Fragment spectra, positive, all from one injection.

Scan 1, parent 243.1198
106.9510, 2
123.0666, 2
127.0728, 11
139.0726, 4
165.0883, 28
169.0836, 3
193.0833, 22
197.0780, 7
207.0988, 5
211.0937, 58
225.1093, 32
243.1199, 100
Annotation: Best formula C8H14N6O3 as [M+H]+; not identified further. Elutes at 71 s.
Assigned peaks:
- 165.0883 C6H9N6+ (C2H6O3 lost)
- 193.0833 C7H9N6O+ (CH6O2 lost)
- 197.0780 C6H9N6O2+ (C2H6O lost)
- 207.0988 C8H11N6O+ (2 H2O lost)
- 211.0937 C7H11N6O2+ (CH4O lost)
- 225.1093 C8H13N6O2+ (H2O lost)
- 243.1199 C8H15N6O3+ (precursor)

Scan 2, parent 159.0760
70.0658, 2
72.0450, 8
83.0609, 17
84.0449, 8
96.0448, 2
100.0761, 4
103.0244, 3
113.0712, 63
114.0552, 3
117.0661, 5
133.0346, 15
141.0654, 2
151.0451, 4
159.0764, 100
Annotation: Level 3: C6H10N2O3 | [M+H]+ | 5-hydroxyectoine or isomer | N1=C(C)NCC(O)C1C(=O)O. Elutes at 72 s.
Assigned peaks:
- 72.0450 C3H6NO+ (C3H5NO2 lost)
- 83.0609 C4H7N2+ (C2H4O3 lost)
- 84.0449 C4H6NO+ (C2H5NO2 lost)
- 96.0448 C5H6NO+ (CH5NO2 lost)
- 113.0712 C5H9N2O+ (CH2O2 lost)
- 117.0661 C4H9N2O2+ (C2H2O lost)
- 141.0654 C6H9N2O2+ (H2O lost)
- 159.0764 C6H11N2O3+ (precursor)

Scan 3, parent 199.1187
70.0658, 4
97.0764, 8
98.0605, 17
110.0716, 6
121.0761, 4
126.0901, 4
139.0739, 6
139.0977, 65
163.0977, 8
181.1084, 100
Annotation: Ion formula C8H15N4O2+; adduct and structure open. Elutes at 74 s.
Assigned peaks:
- 97.0764 C5H9N2+
- 98.0605 C5H8NO+
- 110.0716 C5H8N3+ (C3H7NO2 lost)
- 139.0977 C6H11N4+ (C2H4O2 lost)
- 163.0977 C8H11N4+ (2 H2O lost)
- 181.1084 C8H13N4O+ (H2O lost)

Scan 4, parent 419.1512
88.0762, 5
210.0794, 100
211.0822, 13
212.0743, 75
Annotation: Ion formula C14H31N2O8S2+; adduct and structure open. Class: Oxazinanes. Elutes at 77 s.
Assigned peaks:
- 88.0762 C4H10NO+
- 212.0743 C10H14NO2S+

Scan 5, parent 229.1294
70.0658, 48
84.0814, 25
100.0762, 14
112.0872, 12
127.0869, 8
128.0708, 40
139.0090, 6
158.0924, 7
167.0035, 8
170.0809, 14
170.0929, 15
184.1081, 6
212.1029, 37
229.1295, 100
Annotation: Ion formula C9H17N4O3+; adduct and structure open. Class: Carboxylic acids and derivatives. Elutes at 78 s.
Assigned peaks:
- 70.0658 C4H8N+
- 84.0814 C5H10N+
- 100.0762 C5H10NO+
- 112.0872 C5H10N3+
- 127.0869 C6H11N2O+
- 128.0708 C6H10NO2+
- 158.0924 C6H12N3O2+ (C3H5NO lost)
- 170.0809 C8H12NO3+ (CH5N3 lost)
- 170.0929 C7H12N3O2+ (C2H5NO lost)
- 184.1081 C8H14N3O2+ (CH3NO lost)
- 212.1029 C9H14N3O3+ (NH3 lost)
- 229.1295 C9H17N4O3+ (precursor)

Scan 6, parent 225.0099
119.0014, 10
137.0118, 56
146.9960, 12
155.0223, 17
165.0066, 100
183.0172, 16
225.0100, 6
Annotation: Best ion formula, uncertain: C7H10KN2O2S+. Elutes at 80 s.
Assigned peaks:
- 119.0014 C4H4KN2+
- 137.0118 C4H6KN2O+ (C3H4OS lost)
- 146.9960 C5H4KN2O+ (C2H6OS lost)
- 155.0223 C4H8KN2O2+ (C3H2S lost)
- 165.0066 C5H6KN2O2+ (C2H4S lost)
- 225.0100 C7H10KN2O2S+ (precursor)

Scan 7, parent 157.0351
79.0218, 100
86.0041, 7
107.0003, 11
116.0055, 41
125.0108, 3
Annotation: Ion formula C4H13O2S2+; adduct and structure open. Elutes at 80 s.
Assigned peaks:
- 79.0218 C2H7OS+ (C2H6OS lost)

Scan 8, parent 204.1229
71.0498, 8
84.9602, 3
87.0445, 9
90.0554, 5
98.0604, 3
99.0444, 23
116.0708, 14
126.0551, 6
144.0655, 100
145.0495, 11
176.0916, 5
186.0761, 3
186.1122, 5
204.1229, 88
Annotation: Ion formula C9H18NO4+; adduct and structure open. Elutes at 87 s.
Assigned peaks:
- 71.0498 C4H7O+
- 87.0445 C4H7O2+
- 90.0554 C3H8NO2+
- 99.0444 C5H7O2+
- 116.0708 C5H10NO2+ (C4H8O2 lost)
- 126.0551 C6H8NO2+ (C3H10O2 lost)
- 144.0655 C6H10NO3+ (C3H8O lost)
- 145.0495 C6H9O4+ (C3H9N lost)
- 176.0916 C7H14NO4+ (C2H4 lost)
- 186.1122 C9H16NO3+ (H2O lost)
- 204.1229 C9H18NO4+ (precursor)

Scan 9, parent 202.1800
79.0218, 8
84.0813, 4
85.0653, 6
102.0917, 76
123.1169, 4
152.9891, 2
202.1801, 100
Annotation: 4-Hydroxy-1-(2-hydroxyethyl)-2,2,6,6-tetramethylpiperidine, C11H23NO2, [M+H]+, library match (level 2). SMILES CC1(C)CC(O)CC(C)(C)N1CCO. Elutes at 91 s.
Assigned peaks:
- 84.0813 C5H10N+ tetrahydropyridinium (piperidine type)
- 85.0653 C5H9O+
- 102.0917 C5H12NO+
- 123.1169 C9H15+ (C2H9NO2 lost)
- 202.1801 C11H24NO2+ (precursor)

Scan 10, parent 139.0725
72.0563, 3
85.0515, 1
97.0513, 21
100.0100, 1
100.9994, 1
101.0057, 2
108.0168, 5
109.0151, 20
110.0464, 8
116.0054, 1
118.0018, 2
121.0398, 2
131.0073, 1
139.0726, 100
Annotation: Ion formula C4H7N6+; adduct and structure open. May be an in-source fragment. Elutes at 97 s.

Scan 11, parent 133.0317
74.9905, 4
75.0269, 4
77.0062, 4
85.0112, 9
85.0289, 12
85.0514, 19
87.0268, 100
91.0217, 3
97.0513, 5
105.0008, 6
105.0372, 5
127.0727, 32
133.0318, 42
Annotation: Likely formula C5H8O2S ([M+H]+, ion C5H9O2S+). Elutes at 98 s.
Candidates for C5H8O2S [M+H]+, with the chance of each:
- 49% 3-methylsulfanyloxolan-2-one, CSC1CCOC1=O
- 4% C=CCOC(=O)SC (in silico)
- 47% something else
Assigned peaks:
- 85.0112 C4H5S+ (CH4O2 lost)
- 85.0289 C4H5O2+ (CH4S lost)
- 87.0268 C4H7S+ (CH2O2 lost)
- 105.0008 C3H5O2S+ (C2H4 lost)
- 105.0372 C4H9OS+ (CO lost)
- 133.0318 C5H9O2S+ (precursor)

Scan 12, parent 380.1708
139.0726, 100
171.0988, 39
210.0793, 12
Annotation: Level 4: C15H22ClN9O | [M+H]+. Elutes at 103 s.
Assigned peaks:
- 210.0793 C10H13ClN3+

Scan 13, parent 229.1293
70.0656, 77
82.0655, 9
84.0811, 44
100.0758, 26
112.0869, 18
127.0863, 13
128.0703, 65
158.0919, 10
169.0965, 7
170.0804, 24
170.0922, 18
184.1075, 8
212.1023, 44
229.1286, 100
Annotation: Likely formula C9H16N4O3 ([M+H]+, ion C9H17N4O3+). Class: Carboxylic acids and derivatives. Elutes at 103 s.
Assigned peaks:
- 70.0656 C4H8N+
- 82.0655 C5H8N+
- 84.0811 C5H10N+
- 100.0758 C5H10NO+
- 112.0869 C5H10N3+
- 127.0863 C6H11N2O+
- 128.0703 C6H10NO2+
- 158.0919 C6H12N3O2+ (C3H5NO lost)
- 170.0804 C6H10N4O2+•
- 170.0922 C7H12N3O2+ (C2H5NO lost)
- 184.1075 C8H14N3O2+ (CH3NO lost)
- 229.1286 C9H17N4O3+ (precursor)

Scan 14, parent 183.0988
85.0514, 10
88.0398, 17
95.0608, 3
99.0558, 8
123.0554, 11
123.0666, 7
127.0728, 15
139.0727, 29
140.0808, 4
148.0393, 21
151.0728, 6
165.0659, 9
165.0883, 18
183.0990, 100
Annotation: Likely formula C6H10N6O ([M+H]+, ion C6H11N6O+). Elutes at 106 s.
Candidates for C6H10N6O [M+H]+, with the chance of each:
- 16% 2-N-(oxiran-2-ylmethyl)-1,3,5-triazine-2,4,6-triamine, Nc1nc(N)nc(NCC2CO2)n1
- 5% Nc1nc(N)nc(NC2CC2O)n1 (in silico)
- 3% CC(=O)CNc1nc(N)nc(N)n1 (in silico)
- 76% something else
Assigned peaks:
- 99.0558 C4H7N2O+ (C2H4N4 lost)
- 123.0666 C5H7N4+ (CH4N2O lost)
- 165.0659 C6H7N5O+•
- 165.0883 C6H9N6+ (H2O lost)
- 183.0990 C6H11N6O+ (precursor)

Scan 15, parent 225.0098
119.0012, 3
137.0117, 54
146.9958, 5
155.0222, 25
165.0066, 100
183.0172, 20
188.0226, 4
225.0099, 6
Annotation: Best ion formula, uncertain: C7H10KN2O2S+. Elutes at 109 s.
Assigned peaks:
- 137.0117 C4H6KN2O+ (C3H4OS lost)
- 146.9958 C5H4KN2O+ (C2H6OS lost)
- 155.0222 C4H8KN2O2+ (C3H2S lost)
- 165.0066 C5H6KN2O2+ (C2H4S lost)
- 225.0099 C7H10KN2O2S+ (precursor)

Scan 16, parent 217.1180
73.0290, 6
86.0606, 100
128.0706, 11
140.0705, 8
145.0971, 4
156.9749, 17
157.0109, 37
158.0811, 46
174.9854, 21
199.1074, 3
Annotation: Ion formula C9H17N2O4+; adduct and structure open. Class: Carboxylic acids and derivatives. Elutes at 113 s.
Assigned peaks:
- 73.0290 C3H5O2+
- 86.0606 C4H8NO+
- 128.0706 C6H10NO2+ (C3H7NO2 lost)
- 140.0705 C7H10NO2+ (C2H7NO2 lost)
- 158.0811 C7H12NO3+ (C2H5NO lost)

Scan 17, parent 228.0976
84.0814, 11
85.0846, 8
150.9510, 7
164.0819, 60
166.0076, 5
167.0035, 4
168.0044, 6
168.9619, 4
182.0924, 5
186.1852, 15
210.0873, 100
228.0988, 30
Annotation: Likely formula C9H13N3O4 ([M+H]+, ion C9H14N3O4+). Elutes at 114 s.
Assigned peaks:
- 84.0814 C5H10N+
- 164.0819 C8H10N3O+ (CH2O2 + H2O lost)
- 182.0924 C8H12N3O2+ (CH2O2 lost)
- 210.0873 C9H12N3O3+ (H2O lost)
- 228.0988 C9H14N3O4+ (precursor)

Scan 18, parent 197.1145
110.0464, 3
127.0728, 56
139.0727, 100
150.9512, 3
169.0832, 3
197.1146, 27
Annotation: Likely formula C7H12N6O ([M+H]+, ion C7H13N6O+). Elutes at 117 s.
Candidates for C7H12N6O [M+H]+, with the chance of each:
- 19% CC(=O)CCNc1nc(N)nc(N)n1 (in silico)
- 14% 2-N-(prop-2-enoxymethyl)-1,3,5-triazine-2,4,6-triamine, C=CCOCNc1nc(N)nc(N)n1
- 67% something else

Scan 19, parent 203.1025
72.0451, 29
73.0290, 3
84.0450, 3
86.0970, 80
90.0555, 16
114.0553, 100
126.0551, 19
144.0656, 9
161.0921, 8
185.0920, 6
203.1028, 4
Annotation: Likely formula C8H14N2O4 ([M+H]+, ion C8H15N2O4+). Class: Carboxylic acids and derivatives. Elutes at 130 s.
Candidates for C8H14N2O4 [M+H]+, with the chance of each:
- 8% 3-(3-acetamidopropanoylamino)propanoic acid, CC(=O)NCCC(=O)NCCC(=O)O
- 5% 2-[[(2S)-2-acetamidopropanoyl]amino]propanoic acid, CC(=O)NC(C)C(=O)NC(C)C(=O)O
- 4% 2-(3-acetamidopropanoylamino)propanoic acid, CC(=O)NCCC(=O)NC(C)C(=O)O (in silico)
- 83% something else
Assigned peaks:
- 72.0451 C3H6NO+
- 86.0970 C5H12N+
- 90.0555 C3H8NO2+
- 114.0553 C5H8NO2+ (C3H7NO2 lost)
- 126.0551 C6H8NO2+ (C2H7NO2 lost)
- 144.0656 C6H10NO3+ (C2H5NO lost)
- 161.0921 C6H13N2O3+ (C2H2O lost)
- 185.0920 C8H13N2O3+ (H2O lost)
- 203.1028 C8H15N2O4+ (precursor)

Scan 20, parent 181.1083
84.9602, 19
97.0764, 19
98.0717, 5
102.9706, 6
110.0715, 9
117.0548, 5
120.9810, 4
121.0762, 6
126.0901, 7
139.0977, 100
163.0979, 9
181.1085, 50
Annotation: Ion formula C8H13N4O+; adduct and structure open. Elutes at 136 s.
Assigned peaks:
- 97.0764 C5H9N2+ (C3H4N2O lost)
- 98.0717 C4H8N3+ (C4H5NO lost)
- 110.0715 C5H8N3+ (C3H5NO lost)
- 121.0762 C7H9N2+ (CH4N2O lost)
- 139.0977 C6H11N4+ (C2H2O lost)
- 163.0979 C8H11N4+ (H2O lost)
- 181.1085 C8H13N4O+ (precursor)

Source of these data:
Study organism: Streptomyces
Mass spectrometer: Q Exactive
Study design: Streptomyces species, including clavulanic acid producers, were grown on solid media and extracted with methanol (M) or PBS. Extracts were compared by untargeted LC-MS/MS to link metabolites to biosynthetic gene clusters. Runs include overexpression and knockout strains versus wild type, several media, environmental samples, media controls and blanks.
Extract: methanol
Project: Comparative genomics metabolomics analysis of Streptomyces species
